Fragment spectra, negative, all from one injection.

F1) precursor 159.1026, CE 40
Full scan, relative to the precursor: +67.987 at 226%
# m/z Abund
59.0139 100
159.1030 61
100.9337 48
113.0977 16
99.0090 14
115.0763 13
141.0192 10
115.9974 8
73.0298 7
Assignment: The ion is C8H15O3-. Estimated probability 1.00. It comes off at 0.2 min.
Assigned peaks: 159.1030 C8H15O3- (precursor) | 115.0763 C6H11O2- loss of C2H4O | 113.0977 C7H13O- loss of CH2O2 | 73.0298 C3H5O2- loss of C5H10O | 59.0139 C2H3O2- loss of C6H12O

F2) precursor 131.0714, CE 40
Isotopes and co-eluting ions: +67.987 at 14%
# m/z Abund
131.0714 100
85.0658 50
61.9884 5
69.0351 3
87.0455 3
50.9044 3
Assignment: The ion is C6H11O3-. Estimated probability 1.00. It comes off at 0.3 min.
Assigned peaks: 131.0714 C6H11O3- (precursor) | 87.0455 C4H7O2- loss of C2H4O | 85.0658 C5H9O- loss of CH2O2 | 69.0351 C4H5O- loss of C2H6O2

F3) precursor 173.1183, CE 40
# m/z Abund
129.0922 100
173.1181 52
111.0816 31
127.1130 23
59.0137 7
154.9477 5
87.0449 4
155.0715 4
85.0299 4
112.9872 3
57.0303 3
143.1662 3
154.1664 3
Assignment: The ion is C9H17O3-. Estimated probability 0.99. It comes off at 0.3 min.
Assigned peaks: 173.1181 C9H17O3- (precursor) | 129.0922 C7H13O2- loss of C2H4O | 127.1130 C8H15O- loss of CH2O2 | 111.0816 C7H11O- loss of C2H6O2 | 59.0137 C2H3O2- loss of C7H14O

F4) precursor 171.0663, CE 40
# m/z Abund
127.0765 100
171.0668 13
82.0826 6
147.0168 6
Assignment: Likely formula C8H12O4 ([M-H]-, ion C8H11O4-). Estimated probability 0.98. It comes off at 0.4 min.
Chance of each structure for C8H12O4 [M-H]-: 1,4-Cyclohexanedicarboxylic acid, O=C(O)C1CCC(C(=O)O)CC1: 34% | other: 66%
Assigned peaks: 171.0668 C8H11O4- (precursor) | 127.0765 C7H11O2- loss of CO2

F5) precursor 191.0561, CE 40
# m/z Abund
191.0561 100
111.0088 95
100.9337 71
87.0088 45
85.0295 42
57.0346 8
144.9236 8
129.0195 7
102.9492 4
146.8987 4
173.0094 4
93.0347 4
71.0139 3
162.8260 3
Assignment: The ion is C7H11O6-. Estimated probability 0.91. It comes off at 0.4 min.
Assigned peaks: 191.0561 C7H11O6- (precursor) | 129.0195 C5H5O4- loss of C2H6O2 | 111.0088 C5H3O3- loss of C2H8O3 | 87.0088 C3H3O3- loss of C4H8O3 | 85.0295 C4H5O2- loss of C3H6O4 | 57.0346 C3H5O- loss of C4H6O5

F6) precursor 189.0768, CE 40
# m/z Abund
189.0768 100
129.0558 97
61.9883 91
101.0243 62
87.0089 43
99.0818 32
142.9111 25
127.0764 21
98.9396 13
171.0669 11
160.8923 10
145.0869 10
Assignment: The ion is C8H13O5-. Estimated probability 0.96. It comes off at 0.4 min.
Assigned peaks: 189.0768 C8H13O5- (precursor) | 171.0669 C8H11O4- loss of H2O | 145.0869 C7H13O3- loss of CO2 | 129.0558 C6H9O3- loss of C2H4O2 | 127.0764 C7H11O2- loss of CH2O3 | 101.0243 C4H5O3- loss of C4H8O2 | 99.0818 C6H11O- loss of C2H2O4 | 87.0089 C3H3O3- loss of C5H10O2

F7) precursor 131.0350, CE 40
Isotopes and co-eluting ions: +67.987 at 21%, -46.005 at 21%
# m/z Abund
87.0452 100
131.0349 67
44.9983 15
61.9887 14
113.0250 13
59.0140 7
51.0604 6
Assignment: The ion is C5H7O4-. Likely class: Fatty Acyls. Estimated probability 1.00. It comes off at 0.7 min.
Assigned peaks: 131.0349 C5H7O4- (precursor) | 113.0250 C5H5O3- loss of H2O | 87.0452 C4H7O2- loss of CO2 | 59.0140 C2H3O2- loss of C3H4O2 | 44.9983 CHO2- loss of C4H6O2

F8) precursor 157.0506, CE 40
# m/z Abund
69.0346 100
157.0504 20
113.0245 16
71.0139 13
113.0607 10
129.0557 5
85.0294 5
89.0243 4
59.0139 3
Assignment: Likely formula C7H10O4 ([M-H]-, ion C7H9O4-). Estimated probability 0.96. It comes off at 0.7 min.
Assigned peaks: 157.0504 C7H9O4- (precursor) | 129.0557 C6H9O3- loss of CO | 113.0607 C6H9O2- loss of CO2 | 113.0245 C5H5O3- loss of C2H4O | 85.0294 C4H5O2- loss of C3H4O2 | 71.0139 C3H3O2- loss of C4H6O2 | 69.0346 C4H5O- loss of C3H4O3

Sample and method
Instrument: Thermo Orbitrap Exploris 240
Run type: pooled QC
This injection: tissue factor: Pooled Sample; material: Plant; chromatography: HILIC; Acquity BEH (50 mm length × 2.1 mm i.d. 1.7 µm particle size)
Title: Untargeted analysis of Gastrolobium bilobum
